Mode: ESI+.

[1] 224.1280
m/z 58.066 (I=105) C3H8N+ (C9H10O3 lost);
m/z 60.081 (I=72) C3H10N+ (C9H8O3 lost);
m/z 79.055 (I=150) C6H7+ (C6H11NO3 lost);
m/z 81.071 (I=29) C6H9+ (C6H9NO3 lost);
m/z 91.055 (I=75) C7H7+ (C5H11NO3 lost);
m/z 93.070 (I=437) C7H9+ (C5H9NO3 lost);
m/z 95.086 (I=40) C7H11+ (C5H7NO3 lost);
m/z 98.984 (I=41);
m/z 107.086 (I=100) C8H11+ (C4H7NO3 lost);
m/z 121.065 (I=273) C8H9O+ (C4H9NO2 lost);
m/z 121.101 (I=30) C9H13+ (C3H5NO3 lost);
m/z 163.148 (I=70);
m/z 165.054 (I=479) C9H9O3+ (C3H9N lost);
m/z 224.128 (I=1000) precursor
Assignment: Composition C12H18NO3+; not identified further. Estimated probability 1.00. Retention 5.5 min.
Possible structures for C12H18NO3 [M]+ (probability): tyrosine betaine, C[N+](C)(C)C(Cc1ccc(O)cc1)C(=O)O (0.10); C[N+](C)(C)CC(OC(=O)O)c1ccccc1 (in silico) (0.05); other (0.85)

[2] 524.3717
m/z 60.082 (I=86) C3H10N+;
m/z 86.097 (I=266) C5H12N+;
m/z 104.107 (I=778) C5H14NO+;
m/z 125.000 (I=117) C2H6O4P+;
m/z 184.073 (I=1000) C5H15NO4P+;
m/z 341.305 (I=22);
m/z 506.360 (I=52);
m/z 524.371 (I=522) precursor
Assignment: LPC 18:0, C26H54NO7P, [M+H]+; lysophosphatidylcholine by its class-specific fragments. Retention 5.5 min.

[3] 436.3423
m/z 57.071 (I=112) C4H9+;
m/z 71.086 (I=178) C5H11+;
m/z 73.029 (I=20);
m/z 89.060 (I=22);
m/z 95.086 (I=25);
m/z 149.023 (I=1000) C8H5O3+;
m/z 150.027 (I=36);
m/z 167.034 (I=150) C8H7O4+;
m/z 279.160 (I=67) C16H23O4+ (C10H23N lost);
m/z 391.286 (I=23);
m/z 391.342 (I=41)
Assignment: Likely formula C26H42O4 ([M+NH4]+, ion C26H46NO4+). Class: Benzene and substituted derivatives. Estimated probability 0.90. Retention 5.6 min.
Possible structures for C26H42O4 [M+NH4]+ (probability): Dinonyl phthalate, CCCCCCCCCOC(=O)c1ccccc1C(=O)OCCCCCCCCC (0.11); Octyl decyl phthalate, CCCCCCCCCCOC(=O)c1ccccc1C(=O)OCCCCCCCC (0.05); 1-O-heptyl 2-O-undecyl benzene-1,2-dicarboxylate, CCCCCCCCCCCOC(=O)c1ccccc1C(=O)OCCCCCCC (0.04); bis(2-ethylheptyl) benzene-1,2-dicarboxylate, CCCCCC(CC)COC(=O)c1ccccc1C(=O)OCC(CC)CCCCC (0.03); other (0.77)

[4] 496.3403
m/z 57.071 (I=57) C4H9+;
m/z 59.061 (I=67);
m/z 60.082 (I=120) C3H10N+;
m/z 71.086 (I=89) C5H11+;
m/z 81.071 (I=72) C6H9+;
m/z 86.097 (I=260) C5H12N+;
m/z 89.060 (I=60);
m/z 95.086 (I=64) C7H11+;
m/z 104.107 (I=715) C5H14NO+;
m/z 125.000 (I=135) C2H6O4P+;
m/z 184.073 (I=1000) C5H15NO4P+;
m/z 279.231 (I=58);
m/z 478.327 (I=56);
m/z 496.338 (I=466) precursor
Assignment: Fragments are those of a lysophosphatidylcholine. Mass fits LPC 16:0, C24H50NO7P, as [M+H]+. Retention 5.5 min.

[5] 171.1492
m/z 55.055 (I=32) C4H7+ (C5H12N2O lost);
m/z 70.066 (I=67) C4H8N+ (C5H11NO lost);
m/z 72.045 (I=461) C3H6NO+ (C6H13N lost);
m/z 83.086 (I=141) C6H11+ (C3H8N2O lost);
m/z 89.071 (I=716) C3H9N2O+ (C6H10 lost);
m/z 110.097 (I=16);
m/z 111.092 (I=164) C6H11N2+ (C3H8O lost);
m/z 112.112 (I=38) C7H14N+ (C2H5NO lost);
m/z 148.977 (I=32);
m/z 171.149 (I=1000) precursor
Assignment: Likely formula C9H18N2O ([M+H]+, ion C9H19N2O+). Estimated probability 0.92. Retention 5.4 min.
Possible structures for C9H18N2O [M+H]+ (probability): 3-Cyclohexyl-1,1-dimethylurea, CN(C)C(=O)NC1CCCCC1 (0.28); other (0.72)

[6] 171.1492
m/z 55.055 (I=36) C4H7+ (C5H12N2O lost);
m/z 70.066 (I=70) C4H8N+ (C5H11NO lost);
m/z 72.045 (I=537) C3H6NO+ (C6H13N lost);
m/z 83.086 (I=153) C6H11+ (C3H8N2O lost);
m/z 89.071 (I=727) C3H9N2O+ (C6H10 lost);
m/z 111.092 (I=108) C6H11N2+ (C3H8O lost);
m/z 112.112 (I=42) C7H14N+ (C2H5NO lost);
m/z 148.977 (I=32);
m/z 171.149 (I=1000) precursor
Assignment: Likely formula C9H18N2O ([M+H]+, ion C9H19N2O+). Estimated probability 0.92. Retention 5.6 min.
Possible structures for C9H18N2O [M+H]+ (probability): 3-Cyclohexyl-1,1-dimethylurea, CN(C)C(=O)NC1CCCCC1 (0.28); other (0.72)

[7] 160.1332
m/z 58.066 (I=49) C3H8N+ (C5H10O2 lost);
m/z 72.045 (I=217) C3H6NO+ (C5H12O lost);
m/z 72.081 (I=23);
m/z 84.081 (I=1000) C5H10N+ (C3H8O2 lost);
m/z 85.085 (I=22);
m/z 98.985 (I=91);
m/z 114.055 (I=23);
m/z 117.963 (I=24);
m/z 133.075 (I=20);
m/z 142.098 (I=21);
m/z 142.123 (I=976) C8H16NO+ (H2O lost);
m/z 143.126 (I=62);
m/z 160.132 (I=23) precursor
Assignment: Composition C8H18NO2+; not identified further. Estimated probability 1.00. Retention 5.5 min.

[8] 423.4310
m/z 57.071 (I=97) C4H9+;
m/z 58.066 (I=473) C3H8N+;
m/z 67.055 (I=196) C5H7+;
m/z 69.071 (I=218) C5H9+;
m/z 73.029 (I=112);
m/z 81.070 (I=322) C6H9+;
m/z 84.081 (I=1000) C5H10N+;
m/z 89.060 (I=88);
m/z 92.022 (I=263);
m/z 95.086 (I=192) C7H11+;
m/z 109.102 (I=111) C8H13+;
m/z 123.117 (I=470) C9H15+;
m/z 163.112 (I=96) C11H15O+;
m/z 423.430 (I=967) precursor
Assignment: Likely formula C27H54N2O ([M+H]+, ion C27H55N2O+). Class: Fatty Acyls. Estimated probability 0.93. Retention 5.6 min.
Possible structures for C27H54N2O [M+H]+ (probability): N-(2,2,6,6-tetramethylpiperidin-4-yl)octadecanamide, CCCCCCCCCCCCCCCCCC(=O)NC1CC(C)(C)NC(C)(C)C1 (0.48); other (0.52)

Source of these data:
Source: Homo sapiens
Mass spectrometer: Q-Exactive MS
Study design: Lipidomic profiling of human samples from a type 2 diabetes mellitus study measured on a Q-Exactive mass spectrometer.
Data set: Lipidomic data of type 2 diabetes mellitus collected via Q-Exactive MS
